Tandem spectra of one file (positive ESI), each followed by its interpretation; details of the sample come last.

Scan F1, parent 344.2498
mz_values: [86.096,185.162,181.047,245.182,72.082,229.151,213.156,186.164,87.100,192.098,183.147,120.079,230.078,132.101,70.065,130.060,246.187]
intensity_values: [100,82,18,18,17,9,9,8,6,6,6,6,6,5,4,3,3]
ion: ["C5H12N+","C10H21N2O+",null,"C12H25N2O3+ (C5H9NO lost)","C4H10N+","C11H21N2O3+",null,null,null,"C6H14N3O4+","C10H19N2O+","C8H10N+",null,"C6H14NO2+",null,null,null]
Call: Likely formula C17H33N3O4 ([M+H]+, ion C17H34N3O4+). (p = 0.92). RT 3.6 min.

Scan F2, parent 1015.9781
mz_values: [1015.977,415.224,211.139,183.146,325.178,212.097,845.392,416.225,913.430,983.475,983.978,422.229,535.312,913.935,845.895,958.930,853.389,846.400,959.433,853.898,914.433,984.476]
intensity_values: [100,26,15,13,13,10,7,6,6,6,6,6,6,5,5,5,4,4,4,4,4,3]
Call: No confident match or formula. RT 4.2 min.

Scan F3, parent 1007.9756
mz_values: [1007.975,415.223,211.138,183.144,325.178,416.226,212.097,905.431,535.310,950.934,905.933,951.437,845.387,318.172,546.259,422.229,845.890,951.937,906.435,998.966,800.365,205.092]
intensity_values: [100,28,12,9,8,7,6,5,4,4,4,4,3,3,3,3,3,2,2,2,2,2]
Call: Unknown. RT 4.4 min.

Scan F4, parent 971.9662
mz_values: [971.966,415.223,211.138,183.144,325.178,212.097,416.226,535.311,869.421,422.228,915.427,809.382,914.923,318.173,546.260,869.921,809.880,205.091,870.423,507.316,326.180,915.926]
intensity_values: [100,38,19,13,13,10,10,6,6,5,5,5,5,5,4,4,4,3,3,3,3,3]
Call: No annotation. RT 4.4 min.

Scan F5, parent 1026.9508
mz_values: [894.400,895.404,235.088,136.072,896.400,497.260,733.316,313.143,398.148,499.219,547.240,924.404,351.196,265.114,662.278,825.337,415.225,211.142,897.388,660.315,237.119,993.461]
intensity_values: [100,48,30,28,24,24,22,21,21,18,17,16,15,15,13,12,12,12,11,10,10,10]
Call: Not annotated. RT 4.6 min.

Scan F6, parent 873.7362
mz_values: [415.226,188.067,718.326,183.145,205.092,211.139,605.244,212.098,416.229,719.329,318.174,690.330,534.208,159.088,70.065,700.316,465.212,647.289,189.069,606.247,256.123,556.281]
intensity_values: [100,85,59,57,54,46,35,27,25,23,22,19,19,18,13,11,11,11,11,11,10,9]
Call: Unknown. RT 4.7 min.

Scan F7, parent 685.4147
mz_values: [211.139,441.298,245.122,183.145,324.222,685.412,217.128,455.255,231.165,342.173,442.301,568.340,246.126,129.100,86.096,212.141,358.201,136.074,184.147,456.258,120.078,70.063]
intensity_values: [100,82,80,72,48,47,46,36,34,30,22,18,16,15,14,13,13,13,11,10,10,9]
ion: ["C6H19N4O4+",null,null,null,"C12H30N5O5+",null,"C8H17N4O3+",null,null,null,null,"C32H46N3O6+",null,null,"C5H12N+",null,null,null,null,null,null,"C4H8N+"]
Call: Likely formula C36H56N6O7 ([M+H]+, ion C36H57N6O7+). Likely class: Polypeptides. (p = 0.98). RT 4.7 min.
Chance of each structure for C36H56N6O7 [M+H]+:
0.13 CCC(C)C(NC(=O)C(NC(=O)C1CCCN1C(=O)C(Cc1ccccc1)NC(=O)C1CCCN1)C(C)CC)C(=O)NC(C(=O)O)C(C)C
0.03 CCC(C)C(NC(=O)C1CCCN1C(=O)C(Cc1ccccc1)NC(=O)C1CCCN1)C(=O)NC(CC(C)C)C(=O)NC(C(=O)O)C(C)C (in silico)
0.84 other

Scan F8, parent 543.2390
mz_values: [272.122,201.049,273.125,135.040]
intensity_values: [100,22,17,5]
ion: [null,"C7H9N2O5+",null,"C3H7N2O4+"]
Call: The ion is C32H35N2O6+. Likely class: Benzodioxoles. (p = 1.00). RT 5.6 min.

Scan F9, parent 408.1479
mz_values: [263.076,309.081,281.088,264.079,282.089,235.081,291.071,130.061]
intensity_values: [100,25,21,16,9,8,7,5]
ion: [null,null,"C16H13N2O3+",null,null,null,null,"C4H8N3O2+"]
Call: Likely formula C22H21N3O5 ([M+H]+, ion C22H22N3O5+). (p = 0.93). RT 5.6 min.
Chance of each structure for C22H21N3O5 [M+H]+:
0.23 CC(C)C(NC(=O)c1cc2c([nH]c3ccccc32)c(-c2ccc(CO)o2)n1)C(=O)O (in silico)
0.77 other

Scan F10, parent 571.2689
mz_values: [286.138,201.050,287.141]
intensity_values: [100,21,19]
ion: [null,"C7H9N2O5+",null]
Call: The ion is C34H39N2O6+. Likely class: Benzodioxoles. (p = 1.00). RT 6.1 min.

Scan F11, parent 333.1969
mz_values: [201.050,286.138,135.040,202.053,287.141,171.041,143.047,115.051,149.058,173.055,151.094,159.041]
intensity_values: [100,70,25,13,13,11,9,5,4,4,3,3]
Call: Not annotated. RT 6.1 min.

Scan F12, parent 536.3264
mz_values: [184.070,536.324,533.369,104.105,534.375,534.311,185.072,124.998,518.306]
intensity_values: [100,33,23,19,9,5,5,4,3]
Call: No annotation. RT 6.1 min.

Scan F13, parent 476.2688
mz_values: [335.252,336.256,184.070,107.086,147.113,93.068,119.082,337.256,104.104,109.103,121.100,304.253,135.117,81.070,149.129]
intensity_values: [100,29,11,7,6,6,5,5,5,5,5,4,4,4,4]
ion: ["C21H35O3+",null,null,"C8H11+",null,"C7H9+",null,null,null,null,"C9H13+",null,"C10H15+",null,null]
Call: The ion is C23H43NO7P+. Likely class: Glycerophospholipids. (p = 1.00). RT 6.4 min.

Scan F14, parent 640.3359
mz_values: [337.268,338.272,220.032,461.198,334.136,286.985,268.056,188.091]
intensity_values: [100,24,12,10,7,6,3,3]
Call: Likely formula C29H54NO12P ([M+H]+, ion C29H55NO12P+). Likely class: Glycerophospholipids. (p = 0.97). RT 6.6 min.
Chance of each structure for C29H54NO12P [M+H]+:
0.19 CCCCCC=CCC=CCCCCCCCC(=O)OC(CO)COP(=O)(O)OCCNCC1(O)OCC(O)C(O)C1O
0.18 CCCCCC=CCC=CCCCCCCCC(=O)OCC(O)COP(=O)(O)OCCNCC1(O)OCC(O)C(O)C1O
0.63 other

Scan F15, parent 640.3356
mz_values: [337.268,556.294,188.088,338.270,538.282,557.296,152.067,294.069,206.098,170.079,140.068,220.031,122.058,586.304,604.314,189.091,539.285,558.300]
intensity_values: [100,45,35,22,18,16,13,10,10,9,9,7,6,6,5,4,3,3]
ion: [null,null,null,null,null,null,null,null,null,"C8H12NO3+",null,null,"C7H8NO+","C29H49NO9P+ (3 H2O lost)",null,null,null,null]
Call: The ion is C29H55NO12P+. Likely class: Glycerophospholipids. (p = 0.99). RT 6.7 min.

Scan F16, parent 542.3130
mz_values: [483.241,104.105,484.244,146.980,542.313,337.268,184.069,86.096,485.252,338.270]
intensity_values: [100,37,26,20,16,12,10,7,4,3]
ion: ["C23H41NaO7P+ (C3H9N lost)","C5H14NO+",null,null,"precursor",null,null,"C5H12N+",null,null]
Call: Likely formula C26H50NO7P ([M+Na]+, ion C26H50NNaO7P+). Likely class: Glycerophospholipids. (p = 0.99). RT 6.8 min.

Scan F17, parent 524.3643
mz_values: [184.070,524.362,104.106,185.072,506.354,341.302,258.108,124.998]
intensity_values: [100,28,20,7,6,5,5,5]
ion: [null,null,"C5H14NO+",null,"C26H53NO6P+ (H2O lost)","C21H41O3+",null,"C2H6O4P+"]
Call: The ion is C26H55NO7P+. Likely class: Glycerophospholipids. (p = 1.00). RT 7.6 min.

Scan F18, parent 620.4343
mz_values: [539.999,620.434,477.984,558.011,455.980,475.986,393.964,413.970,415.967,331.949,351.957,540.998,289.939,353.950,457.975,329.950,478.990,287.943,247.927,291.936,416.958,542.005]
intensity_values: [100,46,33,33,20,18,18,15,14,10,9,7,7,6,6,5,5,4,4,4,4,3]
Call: Unassigned. RT 8.0 min.

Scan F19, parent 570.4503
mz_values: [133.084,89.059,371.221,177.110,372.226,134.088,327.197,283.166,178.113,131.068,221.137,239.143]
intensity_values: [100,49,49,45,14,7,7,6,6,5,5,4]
ion: ["C6H13O3+","C4H9O2+","C16H35O9+","C8H17O4+",null,null,"C14H31O8+",null,null,"C6H11O3+","C10H21O5+","C17H19O+"]
Call: Likely formula C29H60O9 ([M+NH4]+, ion C29H64NO9+). Likely class: Organooxygen compounds. (p = 0.94). RT 8.1 min.
Chance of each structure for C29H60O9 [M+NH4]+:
0.26 CCCCCCCCCCCC(C)OCCOCCOCCOCCOCCOCCOCCOCCO
0.14 CCCCCCCCCCCCCOCCOCCOCCOCCOCCOCCOCCOCCO
0.04 CCCCCCCCCCC(CC)OCCOCCOCCOCCOCCOCCOCCOCCO (in silico)
0.03 CCCCCCC(CCCCCC)OCCOCCOCCOCCOCCOCCOCCOCCO (in silico)
0.53 other

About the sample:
Source given for the study: food metagenome
Acquired on: maXis
Preparation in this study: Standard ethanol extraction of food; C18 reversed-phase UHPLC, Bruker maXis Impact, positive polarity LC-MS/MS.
Material: Peanut_butter
Method: C18 RP-UHPLC, maXis Impact, positive LC-MS/MS
Extract: ethanol
Dataset: GFOP - Food - Plate13 complex
Tags: Global FoodOmics, GFOP, food, complex foods, metabolome, microbiome
